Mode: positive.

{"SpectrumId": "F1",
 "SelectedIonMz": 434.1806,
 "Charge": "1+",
 "peak_list": [[107.0490,100,"C7H7O+"],[203.0700,15,"C12H11O3+"],[321.1118,14,"C20H17O4+ (C2H11NO4 lost)"],[227.0702,10,"C14H11O3+"],[215.0698,7,"C13H11O3+"],[275.0908,7,"C15H15O5+ (C7H13NO3 lost)"],[291.1005,6,"C19H15O3+ (C3H13NO5 lost)"],[185.0597,6,"C12H9O2+"],[279.1007,5],[417.1540,5,"C22H25O8+ (NH3 lost)"],[269.0808,5,"C16H13O4+ (C6H15NO4 lost)"],[173.0597,5,"C11H9O2+"],[251.1065,4,"C17H15O2+ (C5H13NO6 lost)"],[187.0750,4,"C12H11O2+"],[257.0804,4],[133.0645,4],[381.1319,4],[85.0282,4],[105.0696,3],[297.1121,3]]}
Result: Likely formula C22H24O8 ([M+NH4]+, ion C22H28NO8+). RT = 4.6 min

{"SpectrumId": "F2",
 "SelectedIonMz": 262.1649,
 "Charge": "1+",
 "peak_list": [[227.1275,100,"C12H19O4+ (H2O + NH3 lost)"],[111.0441,46,"C6H7O2+ (C6H17NO3 lost)"],[191.1067,34,"C12H15O2+ (H9NO3 lost)"],[181.1220,27,"C11H17O2+ (CH7NO3 lost)"],[163.1117,27,"C11H15O+ (CH9NO4 lost)"],[153.1272,19,"C10H17O+ (C2H7NO4 lost)"],[83.0491,19,"C5H7O+ (C7H17NO4 lost)"],[67.0543,13,"C5H7+ (C7H17NO5 lost)"],[200.2010,12],[209.1173,11,"C12H17O3+ (2 H2O + NH3 lost)"],[93.0695,11,"C7H9+ (C5H15NO5 lost)"],[111.0803,11,"C7H11O+ (C5H13NO4 lost)"],[81.0697,10,"C6H9+ (C6H15NO5 lost)"],[121.1012,10,"C9H13+ (C3H11NO5 lost)"],[89.0416,9],[107.0853,8,"C8H11+ (C4H13NO5 lost)"],[135.1164,8,"C10H15+ (C2H9NO5 lost)"],[145.1011,7,"C11H13+ (CH11NO5 lost)"],[79.0541,7,"C6H7+ (C6H17NO5 lost)"],[88.0753,6],[131.0859,6,"C10H11+ (C2H13NO5 lost)"],[95.0853,6,"C7H11+ (C5H13NO5 lost)"],[109.1009,6,"C8H13+ (C4H11NO5 lost)"],[97.0646,5,"C6H9O+ (C6H15NO4 lost)"],[105.0691,5,"C8H9+ (C4H15NO5 lost)"],[211.7660,5],[58.0652,5],[193.8031,4],[174.9610,4]]}
Result: Ion formula C12H24NO5+; adduct and structure open. RT = 4.7 min

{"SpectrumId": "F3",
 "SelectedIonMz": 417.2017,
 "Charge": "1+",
 "peak_list": [[381.1799,100,"C22H25N2O4+ (2 H2O lost)"],[84.0807,76,"C5H10N+"],[339.1694,30,"C20H23N2O3+ (C2H6O3 lost)"],[399.1906,29,"C22H27N2O5+ (H2O lost)"],[222.1278,28,"C16H16N+ (C6H13NO6 lost)"],[107.0490,22,"C7H7O+"],[276.1377,21,"C19H18NO+ (C3H11NO5 lost)"],[252.1382,20,"C17H18NO+ (C5H11NO5 lost)"],[327.1695,20,"C19H23N2O3+ (C3H6O3 lost)"],[417.2018,18,"precursor"],[210.0910,17,"C14H12NO+"],[210.1272,17,"C15H16N+"],[224.1428,15,"C16H18N+ (C6H11NO6 lost)"],[369.1811,15,"C21H25N2O4+ (CH4O2 lost)"],[312.1594,14,"C19H22NO3+ (C3H7NO3 lost)"],[86.0965,13,"C5H12N+"],[168.0807,13,"C12H10N+"],[315.1707,13,"C18H23N2O3+ (C4H6O3 lost)"],[156.0808,10,"C11H10N+"],[85.0283,10,"C4H5O2+"],[357.1796,9,"C20H25N2O4+ (C2H4O2 lost)"],[130.0862,9,"C6H12NO2+"],[234.1276,9,"C17H16N+ (C5H13NO6 lost)"],[182.0970,8,"C13H12N+"],[285.1595,7,"C17H21N2O2+ (C5H8O4 lost)"],[69.0698,6,"C5H9+"],[170.0959,6,"C12H12N+"],[248.1429,6,"C18H18N+ (C4H11NO6 lost)"],[353.1868,6,"C21H25N2O3+ (CH2O2 + H2O lost)"],[107.0856,6,"C8H11+"],[297.1595,5,"C18H21N2O2+ (C4H8O4 lost)"],[67.0542,5,"C5H7+"],[294.1478,5,"C19H20NO2+ (C3H9NO4 lost)"],[264.1382,5,"C18H18NO+ (C4H11NO5 lost)"],[240.1387,5,"C16H18NO+ (C6H11NO5 lost)"],[70.0651,5,"C4H8N+"]]}
Result: Tentative composition C22H29N2O6+. RT = 4.7 min

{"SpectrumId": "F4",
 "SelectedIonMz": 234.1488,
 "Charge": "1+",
 "peak_list": [[234.1485,100,"precursor"],[148.0755,26,"C9H10NO+ (C5H10O lost)"],[216.1379,22,"C14H18NO+ (H2O lost)"],[192.1381,20,"C12H18NO+ (C2H2O lost)"],[176.1069,17,"C11H14NO+ (C3H6O lost)"],[59.0493,11,"C3H7O+ (C11H13NO lost)"],[188.1068,10,"C12H14NO+ (C2H6O lost)"],[150.0913,8,"C9H12NO+ (C5H8O lost)"],[137.0835,6,"C8H11NO+•"],[163.0989,5,"C10H13NO+•"],[147.0678,5,"C9H9NO+•"],[122.0599,5,"C7H8NO+ (C7H12O lost)"],[120.0807,4,"C8H10N+ (C6H10O2 lost)"],[162.0909,4,"C10H12NO+ (C4H8O lost)"],[204.1018,4,"C12H14NO2+ (C2H6 lost)"],[133.0520,3,"C8H7NO+•"],[164.1069,3,"C10H14NO+ (C4H6O lost)"],[201.1140,3,"C13H15NO+•"],[192.1022,3,"C11H14NO2+ (C3H6 lost)"],[190.1218,3,"C12H16NO+ (C2H4O lost)"],[173.0837,2],[109.0522,2],[121.0646,2,"C8H9O+ (C6H11NO lost)"],[191.1302,2],[134.0599,2,"C8H8NO+ (C6H12O lost)"],[178.1217,2,"C11H16NO+ (C3H4O lost)"],[146.0596,2,"C9H8NO+ (C5H12O lost)"],[86.0963,1,"C5H12N+ (C9H8O2 lost)"],[136.0755,1,"C8H10NO+ (C6H10O lost)"],[164.0707,1,"C9H10NO2+ (C5H10 lost)"],[149.0596,1,"C9H9O2+ (C5H11N lost)"],[187.0992,1],[206.1530,1,"C13H20NO+ (CO lost)"],[135.0683,1],[108.0444,1],[161.0831,1]]}
Result: Ion formula C14H20NO2+; adduct and structure open. RT = 4.7 min

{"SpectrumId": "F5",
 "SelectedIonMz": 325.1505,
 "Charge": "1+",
 "peak_list": [[220.1078,100,"C11H14N3O2+ (C3H7NO3 lost)"],[325.1501,65,"precursor"],[70.0651,59,"C4H8N+"],[307.1395,26,"C14H19N4O4+ (H2O lost)"],[116.0706,20,"C5H10NO2+"],[265.1293,16,"C12H17N4O3+ (C2H4O2 lost)"],[168.0767,10,"C7H10N3O2+ (C7H11NO3 lost)"],[71.0491,7,"C4H7O+"],[158.0813,7,"C7H12NO3+ (C7H9N3O2 lost)"],[248.1023,6,"C12H14N3O3+ (C2H7NO2 lost)"],[247.1189,6,"C12H15N4O2+ (C2H6O3 lost)"],[112.0757,5,"C6H10NO+"],[84.0807,5,"C5H10N+"],[74.0236,4,"C2H4NO2+"],[151.0500,4]]}
Result: Likely formula C14H20N4O5 ([M+H]+, ion C14H21N4O5+). Likely class: Carboxylic acids and derivatives. RT = 4.7 min

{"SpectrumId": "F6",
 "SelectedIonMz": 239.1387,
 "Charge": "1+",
 "peak_list": [[134.0963,100,"C9H12N+ (C3H7NO3 lost)"],[197.1282,18,"C10H17N2O2+ (C2H2O lost)"],[84.0807,13,"C5H10N+ (C7H9NO3 lost)"],[239.1390,13,"precursor"],[130.0865,4],[80.0494,3]]}
Result: Likely formula C12H18N2O3 ([M+H]+, ion C12H19N2O3+). Likely class: Carboxylic acids and derivatives. RT = 4.7 min.
Ranked candidates for C12H18N2O3 [M+H]+: CC(=O)NC(CCCCn1cccc1)C(=O)O (in silico) (0.20); none of these (0.80)

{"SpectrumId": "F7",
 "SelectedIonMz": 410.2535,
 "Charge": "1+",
 "peak_list": [[85.0283,100,"C4H5O2+"],[410.2527,85,"precursor"],[123.0439,47,"C7H7O2+"],[84.0807,26,"C5H10N+"],[60.0809,15,"C3H10N+"],[249.1479,13,"C15H21O3+ (C7H15NO3 lost)"],[163.0748,8,"C10H11O2+"],[86.0963,7,"C5H12N+"],[149.0596,6,"C9H9O2+"],[351.1790,6,"C19H27O6+ (C3H9N lost)"],[362.1696,6],[120.0806,6,"C8H10N+"],[336.1736,5],[96.0441,5,"C5H6NO+"],[364.1686,5],[334.1737,4],[322.1586,3],[57.0336,3],[67.0541,3]]}
Result: Fragments are those of a acylcarnitine. Mass fits CAR 15:4;O2, C22H35NO6, as [M+H]+. RT = 4.7 min

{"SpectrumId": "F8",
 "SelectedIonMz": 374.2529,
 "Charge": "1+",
 "peak_list": [[374.2529,100,"precursor"],[85.0283,53,"C4H5O2+"],[135.1165,22,"C10H15+"],[60.0809,15,"C3H10N+"],[69.0699,15,"C5H9+"],[93.0698,12,"C7H9+"],[170.0600,12,"C11H8NO+"],[107.0854,12,"C8H11+"],[97.0646,9,"C6H9O+"],[79.0542,8,"C6H7+"],[67.0542,8,"C5H7+"],[81.0699,8,"C6H9+"],[153.1275,6,"C10H17O+"],[127.1119,6,"C8H15O+"],[149.1326,6,"C11H17+"],[109.1012,6,"C8H13+"],[297.1692,6,"C16H25O5+ (C3H11NO lost)"],[83.0853,6,"C6H11+"],[57.0338,6,"C3H5O+"],[95.0853,5,"C7H11+"],[55.0544,5,"C4H7+"],[144.1016,5,"C7H14NO2+"],[71.0491,3,"C4H7O+"],[231.1594,3,"C12H23O4+ (C7H13NO2 lost)"],[84.0808,3,"C5H10N+"],[57.0700,3,"C4H9+"],[315.1808,3,"C16H27O6+ (C3H9N lost)"],[167.1430,3,"C11H19O+"],[86.0962,3,"C5H12N+"],[111.0802,2,"C7H11O+"],[113.0956,2,"C7H13O+"],[91.0543,2,"C7H7+"],[71.0856,2],[215.1387,2],[85.1011,2],[99.0805,2]]}
Result: Level 3: CAR 12:1;O2 | C19H35NO6 | [M+H]+. The places of the oxygens and of any double bond are not determined. RT = 4.7 min

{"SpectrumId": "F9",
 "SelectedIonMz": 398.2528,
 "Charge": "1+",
 "peak_list": [[398.2527,100,"precursor"],[85.0283,32,"C4H5O2+"],[81.0698,30,"C6H9+"],[235.1518,26],[60.0809,16,"C3H10N+"],[234.1488,16,"C14H20NO2+ (C7H16O4 lost)"],[79.0541,16,"C6H7+"],[67.0543,15,"C5H7+"],[93.0697,14,"C7H9+"],[91.0542,13,"C7H7+"],[107.0855,11,"C8H11+"],[105.0698,10,"C8H9+"],[133.1010,9,"C10H13+"],[117.0698,8,"C9H9+"],[95.0854,7,"C7H11+"],[144.1020,6,"C7H14NO2+"],[131.0854,6,"C10H11+"],[69.0699,5,"C5H9+"],[159.1166,5,"C12H15+"],[55.0544,4,"C4H7+"],[81.0334,4,"C5H5O+"],[177.1271,4,"C12H17O+"],[121.1010,4,"C9H13+"],[148.0750,4,"C9H10NO+"],[109.0645,4,"C7H9O+"],[109.1012,4,"C8H13+"],[217.1413,3],[192.1378,3,"C12H18NO+"],[135.1166,3,"C10H15+"],[119.0856,3,"C9H11+"],[123.1165,3,"C9H15+"],[95.0490,3,"C6H7O+"],[83.0490,3,"C5H7O+"],[59.0492,3,"C3H7O+"],[71.0491,3,"C4H7O+"],[87.0438,3,"C4H7O2+"]]}
Result: Fragments are those of a acylcarnitine. Mass fits CAR 14:3;O2, C21H35NO6, as [M+H]+. RT = 4.8 min

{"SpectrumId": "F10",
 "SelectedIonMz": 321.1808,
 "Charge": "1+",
 "peak_list": [[108.0807,100,"C7H10N+"],[150.0913,74,"C9H12NO+ (C8H13NO3 lost)"],[168.1018,68,"C9H14NO2+ (C8H11NO2 lost)"],[136.0756,45,"C8H10NO+ (C9H15NO3 lost)"],[83.0854,44,"C6H11+"],[303.1699,41,"C17H23N2O3+ (H2O lost)"],[178.0861,39,"C10H12NO2+ (C7H13NO2 lost)"],[126.0913,38,"C7H12NO+ (C10H13NO3 lost)"],[55.0544,31,"C4H7+"],[196.0968,26,"C10H14NO3+ (C7H11NO lost)"],[275.1747,25,"C16H23N2O2+ (CH2O2 lost)"],[321.1802,15,"precursor"],[293.1859,12,"C16H25N2O3+ (CO lost)"],[134.0965,5,"C9H12N+ (C8H13NO4 lost)"],[233.1644,5,"C14H21N2O+ (C3H4O3 lost)"],[122.0962,4],[105.0697,3]]}
Result: Likely formula C17H24N2O4 ([M+H]+, ion C17H25N2O4+). RT = 4.8 min

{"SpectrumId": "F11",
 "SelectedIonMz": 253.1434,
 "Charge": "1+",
 "peak_list": [[165.1272,100,"C11H17O+ (C3H4O3 lost)"],[147.1168,89,"C11H15+ (C3H6O4 lost)"],[81.0698,44,"C6H9+ (C8H12O4 lost)"],[148.1119,34],[123.1167,33,"C9H15+ (C5H6O4 lost)"],[105.0699,31,"C8H9+ (C6H12O4 lost)"],[229.1430,28],[121.1011,23,"C9H13+ (C5H8O4 lost)"],[119.0856,23,"C9H11+ (C5H10O4 lost)"],[107.0856,22,"C8H11+ (C6H10O4 lost)"],[93.0698,21,"C7H9+ (C7H12O4 lost)"],[183.1381,20,"C11H19O2+ (C3H2O2 lost)"],[193.1225,20,"C12H17O2+ (C2H4O2 lost)"],[109.0649,19,"C7H9O+ (C7H12O3 lost)"],[235.1317,18,"C14H19O3+ (H2O lost)"],[123.0804,17,"C8H11O+ (C6H10O3 lost)"],[95.0853,15,"C7H11+ (C7H10O4 lost)"],[67.0544,14,"C5H7+ (C9H14O4 lost)"],[69.0700,12,"C5H9+ (C9H12O4 lost)"],[55.0545,11,"C4H7+ (C10H14O4 lost)"],[175.1118,11,"C12H15O+ (C2H6O3 lost)"],[79.0541,10,"C6H7+ (C8H14O4 lost)"],[127.0752,10,"C7H11O2+ (C7H10O2 lost)"],[217.1224,10,"C14H17O2+ (2 H2O lost)"],[84.0807,10],[109.1012,9,"C8H13+ (C6H8O4 lost)"],[211.1438,7],[189.1273,7,"C13H17O+ (CH2O2 + H2O lost)"],[97.0648,7,"C6H9O+ (C8H12O3 lost)"],[121.0647,7,"C8H9O+ (C6H12O3 lost)"],[135.0804,7,"C9H11O+ (C5H10O3 lost)"],[83.0854,6,"C6H11+ (C8H10O4 lost)"],[83.0490,6,"C5H7O+ (C9H14O3 lost)"],[91.0540,5,"C7H7+ (C7H14O4 lost)"],[207.1373,5,"C13H19O2+ (CH2O2 lost)"],[139.0751,5,"C8H11O2+ (C6H10O2 lost)"]]}
Result: Ion formula C14H21O4+; adduct and structure open. RT = 4.8 min

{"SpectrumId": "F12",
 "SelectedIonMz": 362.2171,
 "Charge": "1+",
 "peak_list": [[195.1379,100,"C12H19O2+ (C5H13NO5 lost)"],[135.1167,73,"C10H15+"],[73.0284,55],[79.0541,26,"C6H7+"],[93.0699,24,"C7H9+"],[177.1271,17,"C12H17O+ (C5H15NO6 lost)"],[125.0598,15,"C7H9O2+"],[115.0390,13,"C5H7O3+"],[139.0754,11,"C8H11O2+"],[107.0855,9,"C8H11+"],[133.0496,9],[81.0699,8,"C6H9+"],[61.0286,8,"C2H5O2+"],[133.1011,8,"C10H13+"],[57.0701,7,"C4H9+"],[69.0335,7,"C4H5O+"],[107.0492,7,"C7H7O+"],[57.0336,7],[97.0286,6,"C5H5O2+"],[83.0491,6,"C5H7O+"],[149.1326,6,"C11H17+"],[91.0542,6,"C7H7+"],[95.0855,5,"C7H11+"],[69.0699,5,"C5H9+"],[135.0803,5,"C9H11O+"],[97.0649,5,"C6H9O+"],[151.0755,4],[67.0543,4,"C5H7+"],[159.1168,4,"C12H15+"],[55.0181,4,"C3H3O+"],[85.0284,4,"C4H5O2+"],[153.1267,4,"C10H17O+"],[55.0545,3,"C4H7+"],[121.0648,3,"C8H9O+"],[291.1955,3],[150.0756,3,"C5H12NO4+"]]}
Result: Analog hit: 2-[2-[(Z)-pent-2-enyl]-3-[3,4,5-trihydroxy-6-(hydroxymethyl)oxan-2-yl]oxycyclopentyl]acetic acid | CCC=CCC1C(CC(=O)O)CCC1OC1OC(CO)C(O)C(O)C1O | [M+NH4]+ | delta -30.0106 | -CH2O. Ion C17H32NO7+, neutral C17H28O7. The scaffold is a hypothesis. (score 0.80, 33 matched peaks). RT = 4.8 min

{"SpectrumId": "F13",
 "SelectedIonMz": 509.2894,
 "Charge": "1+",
 "peak_list": [[509.2884,100,"precursor"],[85.0283,95,"C4H5O2+"],[126.0219,37,"C2H8NO3S+"],[60.0810,18,"C3H10N+"],[384.2721,17],[144.1017,9,"C7H14NO2+"],[95.0854,8,"C7H11+"],[81.0698,6,"C6H9+"],[259.1903,6,"C14H27O4+"],[121.1011,5,"C9H13+"],[107.0854,5,"C8H11+"],[84.0806,5,"C5H10N+"],[69.0698,5,"C5H9+"],[57.0337,4,"C3H5O+"],[67.0542,4,"C5H7+"],[177.1638,4,"C13H21+"],[93.0698,4,"C7H9+"],[79.0541,3],[97.1010,3],[55.0544,3],[195.1743,3],[240.1972,3]]}
Result: Likely formula C23H44N2O8S ([M+H]+, ion C23H45N2O8S+). Likely class: Fatty Acyls. RT = 4.9 min.
Ranked candidates for C23H44N2O8S [M+H]+: C[N+](C)(C)CC(CC(=O)[O-])OC(=O)CCCCCCCCCCCCC(=O)NCCS(=O)(=O)O (in silico) (0.22); none of these (0.78)

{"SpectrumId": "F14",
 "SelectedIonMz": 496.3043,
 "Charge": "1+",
 "peak_list": [[184.0732,100,"C5H15NO4P+"],[86.0963,31,"C5H12N+"],[104.1070,22,"C5H14NO+"],[124.9996,21,"C2H6O4P+"],[60.0810,7,"C3H10N+"],[478.2942,7,"C23H45NO7P+ (H2O lost)"],[126.0217,4],[496.2997,3,"precursor"]]}
Result: [M+H]+ of PC 15:0, C23H46NO8P. RT = 4.9 min

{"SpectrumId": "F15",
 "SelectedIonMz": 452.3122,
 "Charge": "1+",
 "peak_list": [[110.0713,100,"C5H8N3+"],[452.3115,82,"precursor"],[156.0767,17,"C6H10N3O2+"],[83.0603,13,"C4H7N2+"],[95.0603,12,"C5H7N2+"],[406.3052,10,"C23H40N3O3+ (CH2O2 lost)"],[93.0447,6,"C5H5N2+"],[112.0869,5,"C5H10N3+"]]}
Result: Likely formula C24H41N3O5 ([M+H]+, ion C24H42N3O5+). Likely class: Carboxylic acids and derivatives. RT = 4.9 min.
Ranked candidates for C24H41N3O5 [M+H]+: O=C(O)CCCCCCCCCCCCCCCCC(=O)NC(Cc1cnc[nH]1)C(=O)O (in silico) (0.09); O=C(CCCCCCCC1OC1CCCCCCCCO)NC(Cc1cnc[nH]1)C(=O)O (in silico) (0.05); none of these (0.86)

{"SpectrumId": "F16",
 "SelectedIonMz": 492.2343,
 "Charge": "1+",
 "peak_list": [[120.0807,100,"C8H10N+"],[116.0706,44,"C5H10NO2+"],[70.0651,18,"C4H8N+"],[86.0963,4,"C5H12N+"],[184.0967,3]]}
Result: Ion formula C24H34N3O8+; adduct and structure open. Likely class: Carboxylic acids and derivatives. RT = 5.0 min

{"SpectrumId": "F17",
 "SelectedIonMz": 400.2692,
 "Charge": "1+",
 "peak_list": [[400.2685,100,"precursor"],[85.0283,46,"C4H5O2+"],[60.0809,17,"C3H10N+"],[81.0698,15,"C6H9+"],[69.0699,14,"C5H9+"],[95.0854,12,"C7H11+"],[67.0543,12,"C5H7+"],[93.0698,11,"C7H9+"],[79.0541,10,"C6H7+"],[119.0854,9,"C9H11+"],[91.0542,8,"C7H7+"],[135.1170,7,"C10H15+"],[107.0854,7,"C8H11+"],[161.1324,6,"C12H17+"],[83.0855,5,"C6H11+"],[109.1013,5,"C8H13+"],[55.0545,5,"C4H7+"],[105.0697,5,"C8H9+"],[221.1532,5,"C14H21O2+ (C7H17NO4 lost)"],[133.1008,4,"C10H13+"],[153.1270,4,"C10H17O+"],[97.0647,4,"C6H9O+"],[144.1018,4,"C7H14NO2+"],[57.0700,4,"C4H9+"],[83.0490,3,"C5H7O+"],[185.1320,3,"C14H17+"],[71.0854,3,"C5H11+"],[57.0336,3,"C3H5O+"],[203.1429,3,"C14H19O+ (C7H19NO5 lost)"],[175.1481,3,"C13H19+"],[123.0801,3,"C8H11O+"],[197.1532,3,"C12H21O2+"],[323.1848,2,"C18H27O5+ (C3H11NO lost)"],[121.1008,2,"C9H13+"],[109.0645,2,"C7H9O+"],[71.0491,2,"C4H7O+"]]}
Result: acylcarnitine; CAR 14:2;O2; C21H37NO6; [M+H]+. RT = 5.0 min

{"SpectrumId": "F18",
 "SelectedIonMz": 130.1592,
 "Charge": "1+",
 "peak_list": [[130.1590,100,"precursor"],[88.1120,51,"C5H14N+ (C3H6 lost)"],[57.0701,10,"C4H9+ (C4H11N lost)"],[74.0963,10,"C4H12N+ (C4H8 lost)"],[86.0963,4,"C5H12N+ (C3H8 lost)"],[84.0441,3],[84.0803,2]]}
Result: Ion formula C8H20N+; adduct and structure open. Likely class: Organonitrogen compounds. RT = 5.0 min

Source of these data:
Source: Mus musculus
Instrument: Q Exactive
Strain: C57BL/6J
Material: feces
Method: Q Exactive
Data set: Hyperglycemic Gut Antibiotic Resilience
Accession: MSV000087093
